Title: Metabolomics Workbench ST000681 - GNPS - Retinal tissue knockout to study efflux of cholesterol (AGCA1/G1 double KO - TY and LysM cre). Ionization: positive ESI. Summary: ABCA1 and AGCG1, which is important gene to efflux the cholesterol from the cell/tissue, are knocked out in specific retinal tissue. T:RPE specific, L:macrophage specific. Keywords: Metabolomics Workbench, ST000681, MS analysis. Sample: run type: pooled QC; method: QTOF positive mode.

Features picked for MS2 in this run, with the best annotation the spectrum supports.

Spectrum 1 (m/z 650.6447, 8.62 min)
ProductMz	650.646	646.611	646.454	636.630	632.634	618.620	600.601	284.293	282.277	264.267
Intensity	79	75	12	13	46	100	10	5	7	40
ion	C42H84NO3+ (precursor)	-	-	C41H82NO3+	C42H82NO2+	C41H80NO2+	-	C18H38NO+	C18H36NO+	C18H34N+
What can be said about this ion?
Level 3: Cer 18:1;O2/24:0 | C42H83NO3 | [M+H]+.

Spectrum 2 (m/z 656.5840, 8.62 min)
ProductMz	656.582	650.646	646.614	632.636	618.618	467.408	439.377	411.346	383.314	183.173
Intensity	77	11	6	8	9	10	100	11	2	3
ion	C39H78NO6+ (precursor)	-	-	-	-	C29H55O4+	C27H51O4+	C25H47O4+	-	-
Identity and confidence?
[M+NH4]+ of TG 36:0, C39H74O6 (rule-based lipid annotation).

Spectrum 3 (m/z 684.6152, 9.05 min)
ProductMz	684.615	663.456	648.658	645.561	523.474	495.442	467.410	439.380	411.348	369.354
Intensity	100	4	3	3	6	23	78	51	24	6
ion	C41H82NO6+ (precursor)	-	-	-	C33H63O4+	C31H59O4+	C29H55O4+	C27H51O4+	C25H47O4+	C27H45+
Best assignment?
[M+NH4]+ of TG 38:0, C41H78O6 (rule-based lipid annotation).

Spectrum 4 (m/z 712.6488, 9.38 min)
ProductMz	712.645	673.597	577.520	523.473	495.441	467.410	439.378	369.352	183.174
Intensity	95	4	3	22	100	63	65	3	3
ion	C43H86NO6+ (precursor)	-	-	C33H63O4+	C31H59O4+	C29H55O4+	C27H51O4+	-	-
Annotation?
Lipid: TG 40:0 (C43H82O6, [M+NH4]+).

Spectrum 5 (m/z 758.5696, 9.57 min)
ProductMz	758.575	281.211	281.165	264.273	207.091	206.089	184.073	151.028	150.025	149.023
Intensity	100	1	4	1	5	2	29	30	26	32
ion	C42H81NO8P+ (precursor)	-	-	-	-	-	C5H15NO4P+	-	-	C8H5O3+
Which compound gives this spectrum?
PC 34:2, C42H80NO8P, [M+H]+; phosphatidylcholine by its class-specific fragments.

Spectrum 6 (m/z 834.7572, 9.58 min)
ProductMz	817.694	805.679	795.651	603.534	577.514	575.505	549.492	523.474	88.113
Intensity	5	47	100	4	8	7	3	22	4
ion	-	-	-	-	C37H69O4+	C37H67O4+	-	C33H63O4+	C5H14N+
What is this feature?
Lipid: TG 49:2 (C52H96O6, [M+NH4]+).

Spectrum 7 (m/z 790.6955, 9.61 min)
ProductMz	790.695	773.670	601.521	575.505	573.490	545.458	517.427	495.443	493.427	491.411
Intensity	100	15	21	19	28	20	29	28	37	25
ion	C49H92NO6+ (precursor)	C49H89O6+	C39H69O4+	C37H67O4+	C37H65O4+	C35H61O4+	C33H57O4+	C31H59O4+	C31H57O4+	C31H55O4+
Identity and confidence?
[M+NH4]+ of TG 46:3, C49H88O6 (rule-based lipid annotation).

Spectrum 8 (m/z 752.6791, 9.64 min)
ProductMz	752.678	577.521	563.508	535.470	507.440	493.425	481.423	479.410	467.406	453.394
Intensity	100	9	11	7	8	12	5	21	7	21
ion	C46H90NO6+ (precursor)	C37H69O4+	-	C34H63O4+	C32H59O4+	C31H57O4+	C30H57O4+	C30H55O4+	C29H55O4+	C28H53O4+
Identity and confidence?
triacylglycerol; TG 43:1; C46H86O6; [M+NH4]+.

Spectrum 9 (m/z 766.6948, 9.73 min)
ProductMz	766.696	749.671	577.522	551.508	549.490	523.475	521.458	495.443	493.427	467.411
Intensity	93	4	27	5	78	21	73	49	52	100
ion	C47H92NO6+ (precursor)	-	C37H69O4+	-	C35H65O4+	C33H63O4+	C33H61O4+	C31H59O4+	C31H57O4+	C29H55O4+
Identity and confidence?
Lipid: TG 44:1 (C47H88O6, [M+NH4]+).

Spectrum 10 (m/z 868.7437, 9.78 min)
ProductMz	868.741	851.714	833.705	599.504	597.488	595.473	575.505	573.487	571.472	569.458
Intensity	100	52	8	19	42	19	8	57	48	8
ion	C55H98NO6+ (precursor)	C55H95O6+	C55H93O5+	C39H67O4+	C39H65O4+	C39H63O4+	C37H67O4+	C37H65O4+	C37H63O4+	C37H61O4+
Which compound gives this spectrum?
triacylglycerol; TG 52:6; C55H94O6; [M+NH4]+.

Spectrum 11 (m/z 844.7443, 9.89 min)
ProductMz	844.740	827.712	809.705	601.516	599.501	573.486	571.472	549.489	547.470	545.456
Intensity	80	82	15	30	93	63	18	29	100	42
ion	C53H98NO6+ (precursor)	C53H95O6+	C53H93O5+	C39H69O4+	C39H67O4+	C37H65O4+	C37H63O4+	C35H65O4+	C35H63O4+	C35H61O4+
What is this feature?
Level 3: TG 50:4 | C53H94O6 | [M+NH4]+.

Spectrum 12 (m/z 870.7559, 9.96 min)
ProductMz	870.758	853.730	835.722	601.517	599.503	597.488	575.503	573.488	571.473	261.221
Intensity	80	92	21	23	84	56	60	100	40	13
ion	C55H100NO6+ (precursor)	C55H97O6+	C55H95O5+	C39H69O4+	C39H67O4+	C39H65O4+	C37H67O4+	C37H65O4+	C37H63O4+	C18H29O+
Which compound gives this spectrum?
[M+NH4]+ of TG 52:5, C55H96O6 (rule-based lipid annotation).
